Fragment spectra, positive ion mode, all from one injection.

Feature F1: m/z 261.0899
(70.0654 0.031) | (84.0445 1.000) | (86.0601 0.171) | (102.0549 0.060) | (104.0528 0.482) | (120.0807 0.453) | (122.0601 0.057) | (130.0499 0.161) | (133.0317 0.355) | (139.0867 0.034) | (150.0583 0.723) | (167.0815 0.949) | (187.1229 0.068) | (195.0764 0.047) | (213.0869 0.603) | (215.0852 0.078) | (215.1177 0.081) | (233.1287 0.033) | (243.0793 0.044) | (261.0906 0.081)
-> PyroGlu-Met, C10H16N2O4S, [M+H]+, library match (level 2). SMILES CSCCC(NC(=O)C1CCC(=O)N1)C(=O)O. Belongs to Carboxylic acids and derivatives. Elutes at 8.4 min.
Annotated peaks: 84.0445: C4H6NO+ (piece *C1CCC(=O)N1) | 102.0549: C4H8NO2+ | 104.0528: C4H10NS+ | 120.0807: C8H10N+ | 122.0601: C7H8NO+ | 130.0499: C5H8NO3+ | 133.0317: C5H9O2S+ (piece *C(CCSC)C(=O)O) | 139.0867: C7H11N2O+ | 150.0583: C5H12NO2S+ (piece *NC(CCSC)C(=O)O) | 167.0815: C8H11N2O2+ (loss of C2H6O2S) | 195.0764: C9H11N2O3+ (loss of CH6OS) | 213.0869: C9H13N2O4+ (loss of CH4S) | 215.0852: C9H15N2O2S+ (loss of CH2O2) | 243.0793: C10H15N2O3S+ (loss of H2O) | 261.0906: C10H17N2O4S+ precursor

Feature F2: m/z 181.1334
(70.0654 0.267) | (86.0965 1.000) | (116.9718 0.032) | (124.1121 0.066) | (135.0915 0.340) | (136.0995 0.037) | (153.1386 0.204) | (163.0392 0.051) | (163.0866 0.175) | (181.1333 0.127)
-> Tentative composition C10H17N2O+. Elutes at 8.4 min.
Annotated peaks: 70.0654: C4H8N+ | 86.0965: C5H12N+ (loss of C5H5NO) | 124.1121: C8H14N+ (loss of C2H3NO) | 135.0915: C8H11N2+ (loss of C2H6O) | 153.1386: C9H17N2+ (loss of CO) | 181.1333: C10H17N2O+ precursor

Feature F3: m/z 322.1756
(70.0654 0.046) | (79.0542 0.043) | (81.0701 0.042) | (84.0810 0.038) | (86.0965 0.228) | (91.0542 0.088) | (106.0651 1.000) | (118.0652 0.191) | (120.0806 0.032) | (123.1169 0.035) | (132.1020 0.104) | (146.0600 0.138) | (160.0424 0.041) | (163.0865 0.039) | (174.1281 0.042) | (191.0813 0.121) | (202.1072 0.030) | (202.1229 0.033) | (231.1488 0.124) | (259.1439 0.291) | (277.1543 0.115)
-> Likely formula C16H23N3O4 ([M+H]+, ion C16H24N3O4+). Elutes at 8.3 min.
Candidates for C16H23N3O4 [M+H]+, with the chance of each: CC(C)CC(NC(=O)CNC(=O)C(N)c1ccccc1)C(=O)O (in silico), p=0.21 | other, p=0.79
Annotated peaks: 70.0654: C4H8N+ | 79.0542: C6H7+ | 81.0701: C6H9+ | 86.0965: C5H12N+ | 91.0542: C7H7+ | 106.0651: C7H8N+ | 118.0652: C8H8N+ | 132.1020: C6H14NO2+ | 146.0600: C9H8NO+ | 174.1281: C12H16N+ | 191.0813: C10H11N2O2+ | 231.1488: C14H19N2O+ (loss of C2H5NO3) | 259.1439: C15H19N2O2+ (loss of CH5NO2) | 277.1543: C15H21N2O3+ (loss of CH3NO)

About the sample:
Species: Penicillium
Instrument: Q Exactive
Extract: methanol-water (1:1)
Method: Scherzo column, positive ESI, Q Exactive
Material: fungal Filtrate
Dataset: Tomato Endophyte Positive Mode
